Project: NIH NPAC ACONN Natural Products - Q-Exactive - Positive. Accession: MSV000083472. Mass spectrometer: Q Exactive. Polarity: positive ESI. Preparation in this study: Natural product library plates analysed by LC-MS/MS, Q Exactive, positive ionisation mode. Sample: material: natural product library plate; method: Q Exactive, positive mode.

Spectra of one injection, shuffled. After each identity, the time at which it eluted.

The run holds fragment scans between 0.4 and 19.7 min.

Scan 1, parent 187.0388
84.960 (3), 115.054 (8, C9H7+ loss of C2O3), 131.049 (11, C9H7O+ loss of C2O2), 134.013 (2), 143.049 (13, C10H7O+ loss of CO2), 159.008 (2), 159.044 (6, C10H7O2+ loss of CO), 159.081 (1), 183.906 (2), 187.039 (100, C11H7O3+ (precursor))
Scan 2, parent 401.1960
105.070 (9, C8H9+), 118.041 (8), 124.052 (5), 133.065 (19, C9H9O+), 150.068 (6), 161.060 (5, C10H9O2+), 165.091 (15, C10H13O2+), 192.078 (7), 193.086 (100, C11H13O3+), 208.109 (14, C12H16O3+•)
Scan 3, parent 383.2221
69.070 (91, C5H9+), 107.049 (14, C7H7O+), 121.065 (14, C8H9O+), 151.075 (13, C9H11O2+), 175.112 (100, C12H15O+), 243.102 (21, C15H15O3+), 285.148 (17, C18H21O3+ loss of C6H10O), 309.148 (33, C20H21O3+ loss of C4H10O), 311.164 (28, C20H23O3+ loss of C4H8O), 315.159 (15, C19H23O4+ loss of C5H8)
Scan 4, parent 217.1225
80.948 (2), 98.979 (2), 142.078 (2), 159.081 (2), 185.096 (2), 186.104 (20, C13H14O+•), 187.075 (8, C12H11O2+ loss of C2H6), 202.099 (68, C13H14O2+•), 212.873 (2), 217.122 (100, C14H17O2+ (precursor))
Scan 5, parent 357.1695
55.037 (3), 63.027 (3), 97.988 (4), 105.070 (11, C8H9+), 118.041 (6), 124.052 (9), 133.065 (17, C9H9O+), 150.068 (8), 165.091 (11, C10H13O2+), 193.086 (100, C11H13O3+)
Scan 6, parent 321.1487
183.080 (7, C13H11O+), 211.075 (10, C14H11O2+), 215.107 (8, C14H15O2+), 225.093 (5), 237.091 (10, C16H13O2+ loss of C5H8O), 243.102 (43, C15H15O3+ loss of C6H6), 253.086 (11, C16H13O3+ loss of C5H8), 267.102 (20, C17H15O3+ loss of C4H6), 279.101 (6, C18H15O3+ loss of C3H6), 321.149 (100, C21H21O3+ (precursor))
Scan 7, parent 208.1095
84.960 (2), 105.070 (12, C8H9+), 133.065 (12, C9H9O+ loss of C3H7O2), 137.060 (5, C8H9O2+ loss of C4H7O), 149.060 (2), 150.068 (5), 165.091 (12, C10H13O2+ loss of C2H3O), 177.087 (5), 193.086 (100, C11H13O3+ loss of CH3), 208.109 (27, C12H16O3+ (precursor))
Scan 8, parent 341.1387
165.018 (48, C8H5O4+), 183.029 (52, C8H7O5+), 191.034 (4, C10H7O4+), 285.076 (100, C16H13O5+ loss of C4H8), 341.138 (4, C20H21O5+ (precursor))
Scan 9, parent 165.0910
79.054 (7, C6H7+ loss of C4H6O2), 103.054 (9, C8H7+ loss of C2H6O2), 105.070 (29, C8H9+ loss of C2H4O2), 118.041 (9, C8H6O+•), 120.057 (4), 133.065 (42, C9H9O+ loss of CH4O), 134.073 (5, C9H10O+•), 135.080 (15, C9H11O+ loss of CH2O), 150.068 (25, C9H10O2+•), 165.091 (100, C10H13O2+ (precursor))
Scan 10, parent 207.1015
133.065 (6, C9H9O+ loss of C3H6O2), 147.081 (5, C10H11O+ loss of C2H4O2), 151.075 (5, C9H11O2+ loss of C3H4O), 161.060 (20, C10H9O2+ loss of C2H6O), 175.075 (6, C11H11O2+ loss of CH4O), 176.083 (100, C11H12O2+•), 177.054 (6, C10H9O3+ loss of C2H6), 177.091 (7, C11H13O2+ loss of CH2O), 192.078 (9), 207.102 (49, C12H15O3+ (precursor))
Scan 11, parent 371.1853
105.070 (9, C8H9+), 118.041 (8), 133.065 (18, C9H9O+), 150.067 (7), 165.018 (15, C8H5O4+), 165.091 (16, C10H13O2+), 178.099 (8), 183.029 (19, C8H7O5+), 193.086 (100, C11H13O3+), 315.086 (30)
Scan 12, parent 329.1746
163.075 (8, C10H11O2+), 223.112 (12, C16H15O+), 229.086 (100, C14H13O3+), 247.096 (12, C14H15O4+ loss of C6H10), 251.107 (21, C17H15O2+ loss of C3H10O2), 259.134 (13), 269.117 (33, C17H17O3+ loss of C3H8O), 287.128 (35, C17H19O4+ loss of C3H6), 301.180 (9, C19H25O3+ loss of CO), 329.175 (31, C20H25O4+ (precursor))
Scan 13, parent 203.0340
131.049 (5, C9H7O+ loss of C2O3), 143.086 (1), 145.065 (1), 147.044 (18, C9H7O2+ loss of C2O2), 159.044 (4, C10H7O2+ loss of CO2), 171.079 (1), 173.096 (1), 175.039 (11, C10H7O3+ loss of CO), 188.083 (3), 203.034 (100, C11H7O4+ (precursor))

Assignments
1 (187.0388): Ion C11H7O3+, likely [M+H]+ of C11H6O3; structure open. Class: Coumarins and derivatives. Eluted at 10.00 min.
Structure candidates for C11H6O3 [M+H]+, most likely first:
pyrano[3,2-b][1]benzofuran-2-one, O=c1ccc2oc3ccccc3c2o1 18%
Psoralen, O=c1ccc2cc3ccoc3cc2o1 14%
furo[2,3-g]chromen-2-one, O=c1cc2cc3occcc3cc2o1 5%
Bakuchicin, O=c1ccc2c(ccc3ccoc32)o1 5%
angelicin, O=c1ccc2ccc3occc3c2o1 4%
other 54%
2 (401.1960): [M+H-H2O]+ of 2-(4-Allyl-2,6-dimethoxyphenoxy)-1-(3,4,5-trimethoxyphenyl)-1-propanol (C23H30O7); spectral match. C=CCc1cc(OC)c(OC(C)C(O)c2cc(OC)c(OC)c(OC)c2)c(OC)c1. Compound class: Lignans, neolignans and related compounds. Eluted at 10.52 min.
3 (383.2221): Composition C24H31O4+; not identified further. Class: Stilbenes. Confidence 0.99. Eluted at 9.80 min.
4 (217.1225): Composition C14H17O2+; not identified further. Confidence 1.00. Eluted at 9.36 min.
5 (357.1695): 4-[2-(2,6-dimethoxy-4-prop-2-enylphenoxy)-1-hydroxypropyl]-2-methoxyphenol, C21H26O6, [M+H-H2O]+, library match (level 2). SMILES c1(OC)cc(CC=C)cc(OC)c1OC(C)C(O)c1ccc(O)c(OC)c1. Compound class: Lignans, neolignans and related compounds. Eluted at 10.32 min.
6 (321.1487): Composition C21H21O3+; not identified further. Eluted at 10.23 min.
7 (208.1095): C12H16O3, seen as [M]+. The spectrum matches alpha-Asarone, CC=Cc1cc(OC)c(OC)cc1OC (MSI level 2). Belongs to Phenol ethers. Eluted at 10.54 min.
8 (341.1387): [M+H]+ of 8-Prenylnaringenin (C20H20O5); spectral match. CC(C)=CCc1c(O)cc(O)c2c1OC(c1ccc(O)cc1)CC2=O. Compound class: Phenylpropanoids and polyketides / Flavonoids. Eluted at 10.15 min.
9 (165.0910): Composition C10H13O2+; not identified further. Confidence 1.00. Eluted at 10.41 min.
Structure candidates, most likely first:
1-(3,4-dimethoxyphenyl)ethanol, COc1ccc(C(C)O)cc1OC as [M+H-H2O]+ 26%
3,4-Dimethoxystyrene, C=Cc1ccc(OC)c(OC)c1 as [M+H]+ 4%
3,4-Dimethoxyphenethyl alcohol, COc1ccc(CCO)cc1OC as [M+H-H2O]+ 4%
other 66%
10 (207.1015): Composition C12H15O3+; not identified further. Confidence 1.00. Eluted at 10.54 min.
11 (371.1853): Composition C22H27O5+; not identified further. Confidence 1.00. Eluted at 10.48 min.
12 (329.1746): Composition C20H25O4+; not identified further. Eluted at 10.22 min.
13 (203.0340): Ion C11H7O4+, likely [M+H]+ of C11H6O4; structure open. Class: Coumarins and derivatives. Confidence 0.94. Eluted at 9.22 min.
Structure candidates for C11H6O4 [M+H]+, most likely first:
Xanthotoxol, O=c1ccc2cc3ccoc3c(O)c2o1 30%
Bergaptol, O=c1ccc2c(O)c3ccoc3cc2o1 8%
other 62%
